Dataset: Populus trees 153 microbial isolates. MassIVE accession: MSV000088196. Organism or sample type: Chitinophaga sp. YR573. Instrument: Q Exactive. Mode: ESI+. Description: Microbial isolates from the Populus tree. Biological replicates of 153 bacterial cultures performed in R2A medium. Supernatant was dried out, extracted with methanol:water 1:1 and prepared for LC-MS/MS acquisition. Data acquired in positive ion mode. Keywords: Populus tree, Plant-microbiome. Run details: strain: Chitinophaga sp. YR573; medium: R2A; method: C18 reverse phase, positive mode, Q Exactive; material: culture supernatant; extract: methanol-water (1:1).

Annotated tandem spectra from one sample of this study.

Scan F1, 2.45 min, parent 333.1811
100.0757, 2 C5H10NO+; 116.0707, 18 C5H10NO2+; 120.0809, 5 C8H10N+; 122.0601, 2 C7H8NO+; 129.1022, 2 C6H13N2O+; 130.0865, 2 C6H12NO2+; 132.1021, 3 C6H14NO2+; 136.0758, 2 C8H10NO+; 140.0707, 7 C7H10NO2+; 168.0656, 4 C8H10NO3+; 169.0609, 2 C7H9N2O3+; 173.1287, 17 C8H17N2O2+; 174.1321, 2; 179.0816, 2 C9H11N2O2+; 185.1649, 4 C10H21N2O+; 201.1238, 4 C9H17N2O3+; 201.1386, 3 C13H17N2+; 202.0169, 3; 221.0921, 2 C11H13N2O3+; 240.0874, 2; 269.1284, 2 C16H17N2O2+ loss of C2H8O2; 285.1594, 3 C17H21N2O2+ loss of CH4O2; 287.1385, 2 C16H19N2O3+ loss of C2H6O; 288.1706, 3; 315.1342, 5; 315.1706, 14 C18H23N2O3+ loss of H2O; 316.1644, 3; 333.1812, 100 precursor
-> Formula C18H24N2O4 ([M+H]+), rings plus double bonds: 8. No structure assigned.

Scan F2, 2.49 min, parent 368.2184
112.0757, 7 C6H10NO+; 116.0707, 11 C5H10NO2+; 120.0809, 2; 128.1070, 3; 166.0864, 3; 197.1649, 1; 208.0967, 1; 210.0762, 13 C10H12NO4+; 213.1235, 100 C10H17N2O3+; 214.1271, 5; 225.1600, 8 C12H21N2O2+; 253.1548, 4; 253.9986, 2; 325.1394, 1; 327.1132, 2; 340.1294, 3; 368.2167, 2 precursor
-> Likely formula C18H29N3O5 ([M+H]+, ion C18H30N3O5+). Class: Polypeptides. Estimated probability 1.00.

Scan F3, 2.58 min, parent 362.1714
100.0394, 3; 100.0756, 2; 116.0707, 3; 120.0809, 7 C8H10N+; 128.1071, 9 C7H14NO+; 129.1024, 3; 130.0652, 9 C9H8N+; 166.0864, 4; 184.0971, 8 C9H14NO3+; 185.1286, 3; 201.1234, 4 C9H17N2O3+; 202.1267, 4; 213.1234, 2; 215.1393, 7 C10H19N2O3+; 216.1429, 3; 217.1184, 3; 227.1183, 11 C14H15N2O+; 244.1449, 8 C14H18N3O+; 249.0889, 3; 262.1549, 3; 263.1391, 4 C14H19N2O3+ loss of C4H5NO2; 264.1430, 3; 317.1293, 3; 318.1297, 3; 344.1609, 100 C18H22N3O4+ loss of H2O; 345.1640, 11; 345.1821, 5; 362.1707, 40 precursor
-> Likely formula C18H23N3O5 ([M+H]+, ion C18H24N3O5+). Estimated probability 0.72.

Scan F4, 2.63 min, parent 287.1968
110.0965, 1; 120.0809, 1; 125.0709, 1; 128.1071, 100 C7H14NO+; 129.1102, 3; 131.0163, 1; 132.1020, 2; 174.1126, 16 C8H16NO3+; 195.0766, 6; 231.1342, 2; 241.0974, 3; 241.1913, 5 C13H25N2O2+ loss of CH2O2; 245.1286, 6; 246.1323, 4; 269.1865, 1; 287.1968, 12 precursor
-> Likely formula C14H26N2O4 ([M+H]+, ion C14H27N2O4+). Estimated probability 0.98.

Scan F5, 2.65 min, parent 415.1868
103.0543, 1; 120.0809, 75 C8H10N+; 121.0842, 3; 137.0459, 2; 142.0865, 1; 162.0915, 88 C10H12NO+; 163.0948, 4; 166.0864, 100 C9H12NO2+; 167.0898, 4; 190.0863, 16 C11H12NO2+; 191.0896, 1; 208.0970, 44 C11H14NO3+; 209.1004, 2; 261.0760, 2; 282.1491, 13 C18H20NO2+; 283.1526, 6
-> Ion formula C22H27N2O6+; adduct and structure open. Class: Carboxylic acids and derivatives. Estimated probability 0.98.
Chance of each structure for C11H13NO3 [2M+H]+: 30% N-acetylphenylalanine, CC(=O)NC(Cc1ccccc1)C(=O)O; 70% none of these

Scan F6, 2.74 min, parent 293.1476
116.0708, 1; 118.0863, 3 C5H12NO2+; 120.0808, 6 C8H10N+; 138.0526, 21 C5H9NNaO2+; 147.0553, 1; 166.0864, 5 C9H12NO2+; 175.0503, 1; 180.0631, 1; 196.0945, 34 C8H15NNaO3+ loss of C5H7NO; 197.0981, 1; 201.0548, 1; 229.1186, 1; 247.1189, 1; 247.1444, 4; 248.0915, 1; 275.1392, 2; 293.1478, 100 precursor
-> Likely formula C13H22N2O4 ([M+Na]+, ion C13H22N2NaO4+). Class: Carboxylic acids and derivatives. This ion alone may not settle the call. Estimated probability 0.91.

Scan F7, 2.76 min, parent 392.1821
113.0346, 2; 116.0707, 2; 119.0492, 3; 120.0809, 5 C8H10N+; 123.0441, 1; 128.0820, 2; 129.1022, 2; 130.0865, 1; 132.0656, 7 C5H10NO3+; 136.0758, 100 C8H10NO+; 137.0791, 4; 140.0706, 2; 141.1022, 3; 142.0865, 1; 147.0440, 2; 149.0235, 3; 165.0548, 22 C9H9O3+; 166.0869, 2; 169.0972, 17 C8H13N2O2+; 182.0813, 46 C9H12NO3+; 183.0846, 2; 199.1808, 1; 211.1078, 86 C10H15N2O3+; 212.1114, 5; 227.1028, 2; 249.1600, 1; 300.1567, 2; 392.1841, 4 precursor
-> Likely formula C19H25N3O6 ([M+H]+, ion C19H26N3O6+). Estimated probability 0.79.

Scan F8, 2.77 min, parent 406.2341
100.0393, 4 C4H6NO2+; 100.1122, 8 C6H14N+; 102.0550, 5 C4H8NO2+; 110.0713, 6 C5H8N3+; 116.0707, 9 C5H10NO2+; 120.0809, 19 C8H10N+; 126.0914, 8 C7H12NO+; 129.1023, 7 C6H13N2O+; 130.0865, 5 C6H12NO2+; 136.0758, 11 C8H10NO+; 141.1023, 24 C7H13N2O+; 165.0551, 5 C9H9O3+; 169.1701, 46 C10H21N2+; 182.0813, 9 C9H12NO3+; 197.1288, 6 C10H17N2O2+; 197.1650, 100 C11H21N2O+; 198.1683, 7; 213.1237, 17 C10H17N2O3+; 225.1242, 7 C11H17N2O3+; 225.1600, 25 C12H21N2O2+; 231.1245, 5; 234.0744, 11; 275.1042, 13; 293.1503, 6 C15H21N2O4+; 343.0956, 5; 361.1760, 6 C19H25N2O5+ loss of C2H7N; 372.1668, 5; 406.2356, 5 precursor
-> Likely formula C21H31N3O5 ([M+H]+, ion C21H32N3O5+). Estimated probability 0.93.

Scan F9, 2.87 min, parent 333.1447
111.0555, 2; 116.0708, 2; 120.0809, 6 C8H10N+; 122.0843, 2; 124.0759, 12 C7H10NO+; 130.0866, 1; 132.0810, 2; 145.0972, 2; 166.0864, 6 C9H12NO2+; 168.0657, 3; 174.0762, 5 C7H12NO4+; 178.0865, 6 C10H12NO2+; 188.0707, 3; 213.1025, 6 C13H13N2O+; 225.1388, 9 C15H17N2+; 241.1337, 1; 259.1081, 58 C14H15N2O3+ loss of C3H6O2; 260.1118, 4; 268.8915, 1; 269.1287, 3; 271.1444, 100 C16H19N2O2+ loss of CH2O3; 272.1479, 7; 287.1034, 1; 287.1394, 1; 306.1817, 1; 315.0982, 3; 315.1336, 3; 333.1447, 53 precursor
-> Likely formula C17H20N2O5 ([M+H]+, ion C17H21N2O5+). Estimated probability 0.85.

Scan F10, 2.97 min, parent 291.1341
120.0809, 7 C8H10N+; 126.0551, 100 C6H8NO2+; 127.0583, 3; 129.1023, 3; 130.0652, 1; 132.0809, 1; 132.1021, 1; 169.0862, 2; 201.1022, 1; 217.1337, 1; 226.0613, 1; 227.9387, 4; 228.1136, 2; 245.1288, 35 C14H17N2O2+ loss of CH2O2; 245.1639, 1; 245.9491, 1; 246.1234, 2; 246.1324, 2; 254.0565, 1; 263.1393, 3; 272.0666, 1; 273.1226, 1; 274.1189, 12; 291.1339, 5 precursor
-> Likely formula C15H18N2O4 ([M+H]+, ion C15H19N2O4+). Estimated probability 0.76.

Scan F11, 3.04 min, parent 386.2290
100.0393, 2; 102.0552, 4; 114.0550, 7 C5H8NO2+; 116.0708, 6 C5H10NO2+; 120.0809, 3; 129.1023, 3; 132.1021, 8 C6H14NO2+; 144.1021, 10 C7H14NO2+; 156.0655, 3; 165.1392, 4 C10H17N2+; 170.1177, 3; 171.0767, 21 C7H11N2O3+; 194.0813, 3; 199.0715, 7 C8H11N2O4+; 199.1443, 55 C10H19N2O2+; 200.1478, 3; 209.1286, 17 C11H17N2O2+; 227.1393, 100 C11H19N2O3+; 228.1426, 4; 229.1551, 2; 255.1342, 42 C12H19N2O4+; 255.1709, 7 C13H23N2O3+; 270.1336, 2; 273.1448, 30 C12H21N2O5+; 312.1556, 5 C14H22N3O5+ loss of C4H10O; 317.0606, 4; 341.0961, 2; 369.1451, 2
-> Likely formula C18H31N3O6 ([M+H]+, ion C18H32N3O6+). Estimated probability 0.76.

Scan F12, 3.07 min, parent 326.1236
115.0391, 10 C5H7O3+; 120.0445, 100 C7H6NO+; 121.0478, 4; 188.0707, 3; 194.0813, 31 C10H12NO3+; 195.0847, 2; 212.0920, 4; 216.0658, 52 C12H10NO3+; 217.0692, 4; 234.0763, 31 C12H12NO4+ loss of C3H8O3; 235.0798, 2; 290.1024, 2; 308.1131, 7 C15H18NO6+ loss of H2O
-> Likely formula C15H19NO7 ([M+H]+, ion C15H20NO7+). Class: Benzene and substituted derivatives. Estimated probability 1.00.
Chance of each structure for C15H19NO7 [M+H]+: 21% O=C(O)CCCC(=O)Nc1ccccc1C(=O)OCC(O)CO (in silico); 79% none of these

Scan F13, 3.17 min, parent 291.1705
116.0707, 7 C5H10NO2+; 120.0808, 12 C8H10N+; 126.0550, 5 C6H8NO2+; 130.0654, 3; 132.0809, 75 C9H10N+; 133.0843, 3; 134.0967, 3; 161.1076, 3; 166.0865, 5 C9H12NO2+; 169.0861, 6 C9H13O3+; 178.0864, 100 C10H12NO2+; 179.0900, 6; 186.0912, 2; 189.1024, 92 C11H13N2O+; 190.1062, 5; 217.1702, 3; 227.9385, 16; 228.1021, 3; 235.1079, 78 C12H15N2O3+ loss of C4H8; 236.1114, 5; 245.1287, 6 C14H17N2O2+ loss of C2H6O; 245.1653, 5 C15H21N2O+ loss of CH2O2; 245.9492, 5; 246.1128, 17 C14H16NO3+ loss of C2H7N; 246.1241, 3; 260.1287, 3; 273.1235, 2; 291.1705, 19 precursor
-> Likely formula C16H22N2O3 ([M+H]+, ion C16H23N2O3+). Estimated probability 0.87.

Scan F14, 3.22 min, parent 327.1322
116.0705, 3 C5H10NO2+; 120.0445, 2; 120.0809, 1; 142.0631, 1; 146.0715, 2; 162.0527, 8 C7H9NNaO2+; 164.0705, 1; 167.0817, 1; 174.9924, 1; 180.0633, 61 C7H11NNaO3+; 181.0665, 2; 183.1130, 1; 188.0684, 3 C9H11NNaO2+; 194.0814, 1; 198.1123, 2; 211.1082, 1; 216.0662, 1; 222.0440, 2; 226.0350, 1; 240.0553, 1; 263.1027, 1; 263.1393, 1; 265.1914, 1; 281.1503, 2; 282.1342, 1; 309.1218, 2; 309.1447, 1; 327.1319, 100 precursor
-> Likely formula C16H20N2O4 ([M+Na]+, ion C16H20N2NaO4+). Estimated probability 0.92.

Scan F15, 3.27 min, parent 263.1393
100.0759, 1; 176.1073, 1; 217.1338, 29 C13H17N2O+ loss of CH2O2; 218.1185, 1 C13H16NO2+ loss of CH3NO; 218.1376, 2; 222.1124, 1; 245.1287, 10 C14H17N2O2+ loss of H2O; 246.1321, 1; 263.1393, 100 precursor
-> Ion formula C14H19N2O3+; adduct and structure open. Estimated probability 0.96.
Chance of each structure for C14H18N2O3 [M+H]+: 45% Prolylyphenylalanine, O=C(O)C(Cc1ccccc1)NC(=O)C1CCCN1; 7% CC1(CO)NC(C(=O)O)CC2c3ccccc3NC21; 48% none of these

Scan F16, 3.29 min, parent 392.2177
120.0809, 57 C8H10N+; 121.0842, 3; 130.0653, 3; 132.1020, 4; 144.0809, 3; 146.0966, 5 C10H12N+; 149.0236, 6 C8H5O3+; 154.0865, 5 C8H12NO2+; 162.0916, 15 C10H12NO+; 182.0813, 4; 187.1232, 7 C12H15N2+; 200.0919, 35 C9H14NO4+; 215.1181, 14 C13H15N2O+; 219.0605, 9; 228.0870, 9 C10H14NO5+; 230.0566, 3; 233.1287, 100 C13H17N2O2+; 234.1324, 8; 243.1133, 4; 246.0740, 2; 261.1237, 11 C14H17N2O3+; 264.0617, 9 C11H10N3O5+; 279.1707, 15 C15H23N2O3+; 293.1477, 4; 301.1306, 3; 321.1812, 4; 331.1407, 2; 392.2154, 12 precursor
-> Likely formula C20H29N3O5 ([M+H]+, ion C20H30N3O5+). Estimated probability 0.97.

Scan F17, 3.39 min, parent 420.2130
114.0551, 8 C5H8NO2+; 116.0708, 1; 120.0809, 62 C8H10N+; 121.0843, 2; 130.0654, 2; 132.0809, 1; 132.1021, 4 C6H14NO2+; 144.0810, 2; 146.0966, 21 C10H12N+; 147.0997, 1; 190.0865, 11 C11H12NO2+; 200.1285, 2; 217.1339, 35 C13H17N2O+; 218.1370, 2; 233.1287, 2; 245.1289, 3; 261.1238, 100 C14H17N2O3+; 262.1284, 8; 275.1061, 1; 279.1712, 2; 286.1072, 1; 289.1186, 4; 289.1551, 1; 305.0944, 1; 305.1866, 3; 349.1761, 1; 374.2091, 1; 420.2142, 3 precursor
-> Likely formula C21H29N3O6 ([M+H]+, ion C21H30N3O6+). Estimated probability 0.89.

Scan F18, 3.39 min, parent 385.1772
112.0758, 28 C6H10NO+; 113.0792, 3; 120.0809, 10 C8H10N+; 132.0656, 10 C5H10NO3+; 146.0966, 34 C10H12N+; 164.1074, 3; 166.0863, 3; 192.1021, 100 C11H14NO2+; 193.1056, 6; 197.1650, 3; 207.1494, 3; 225.1601, 16; 226.1076, 6 C11H16NO4+; 226.1635, 3; 235.1445, 2; 253.1548, 7 C13H21N2O3+; 254.1390, 4 C13H20NO4+; 254.1583, 3; 268.1335, 3; 279.1709, 3; 293.1649, 6 C19H21N2O+ loss of C2H4O4; 321.1604, 3; 339.1710, 51 C20H23N2O3+ loss of CH2O2; 339.1918, 2; 340.1738, 7; 367.1863, 5; 368.0703, 11; 385.1759, 9 precursor
-> Likely formula C21H24N2O5 ([M+H]+, ion C21H25N2O5+). Class: Carboxylic acids and derivatives. Estimated probability 0.95.
Chance of each structure for C21H24N2O5 [M+H]+: 16% CC(NC(Cc1ccccc1)C(=O)O)C(=O)NC(Cc1ccccc1)C(=O)O (in silico); 3% CC(NC(Cc1ccccc1)C(=O)NC(Cc1ccccc1)C(=O)O)C(=O)O (in silico); 81% none of these

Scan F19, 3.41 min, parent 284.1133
103.0391, 12 C4H7O3+; 117.0547, 2; 120.0809, 12 C8H10N+; 122.0601, 9 C7H8NO+; 131.0494, 2; 133.0862, 3; 146.0601, 53 C9H8NO+; 147.0634, 2; 164.0707, 100 C9H10NO2+; 165.0741, 5; 166.0864, 5 C9H12NO2+; 170.0602, 2; 174.0553, 3; 220.0971, 19 C12H14NO3+ loss of CH2O2 + H2O; 220.1159, 3; 221.1001, 1; 237.1236, 1; 237.1391, 2; 238.1076, 39 C12H16NO4+ loss of CH2O2; 238.1437, 2; 239.1109, 2; 239.1491, 3; 242.1178, 3; 243.0882, 2; 248.0916, 2; 266.1027, 8 C13H16NO5+ loss of H2O; 267.0879, 72; 284.1145, 5 precursor
-> Likely formula C13H17NO6 ([M+H]+, ion C13H18NO6+). Estimated probability 0.97.

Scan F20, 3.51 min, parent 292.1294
162.0663, 1; 218.1290, 33 C12H16N3O+ loss of C2H2O3; 219.1327, 2; 246.1238, 4 C13H16N3O2+ loss of CH2O2; 248.1395, 10 C13H18N3O2+ loss of CO2; 256.1080, 1; 274.1187, 100 C14H16N3O3+ loss of H2O; 275.1222, 7; 292.1292, 23 precursor
-> Ion formula probably C14H18N3O4+. May be an in-source fragment. Estimated probability 0.54.

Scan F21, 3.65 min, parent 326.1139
108.0557, 5 C5H6N3+; 145.0649, 2; 154.0612, 1; 173.0599, 2; 207.0921, 2; 224.1185, 4; 235.0869, 2; 236.1185, 1; 252.1134, 29 C15H14N3O+ loss of C2H2O3; 253.1171, 2; 262.0978, 1; 264.1136, 2; 280.1084, 8 C16H14N3O2+ loss of CH2O2; 282.1240, 10 C16H16N3O2+ loss of CO2; 283.1278, 1; 290.0927, 10 C17H12N3O2+ loss of 2 H2O; 291.0962, 1; 308.1033, 100 C17H14N3O3+ loss of H2O; 309.1067, 11; 326.1139, 20 precursor
-> Likely formula C17H15N3O4 ([M+H]+, ion C17H16N3O4+). Estimated probability 0.75.

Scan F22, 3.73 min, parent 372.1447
103.0543, 1; 107.0492, 10 C7H7O+; 120.0809, 56 C8H10N+; 121.0843, 2; 131.0493, 2; 133.0646, 2; 136.0758, 10 C8H10NO+; 145.0650, 4; 146.0603, 1; 148.0761, 1; 149.0598, 1; 161.0599, 18 C10H9O2+; 165.0548, 6 C9H9O3+; 166.0865, 33 C9H12NO2+; 167.0896, 2; 173.0600, 10 C11H9O2+; 178.0864, 2; 179.0899, 2; 182.0814, 5 C9H12NO3+; 189.0548, 36 C11H9O3+; 190.0581, 3; 202.0863, 5 C12H12NO2+; 207.0653, 2; 290.1177, 2; 308.1284, 100 C19H18NO3+ loss of CH2O2 + H2O; 309.1319, 13; 336.1234, 7 C20H18NO4+ loss of 2 H2O; 354.1340, 7 C20H20NO5+ loss of H2O
-> Likely formula C20H21NO6 ([M+H]+, ion C20H22NO6+). Class: Carboxylic acids and derivatives. Estimated probability 1.00.
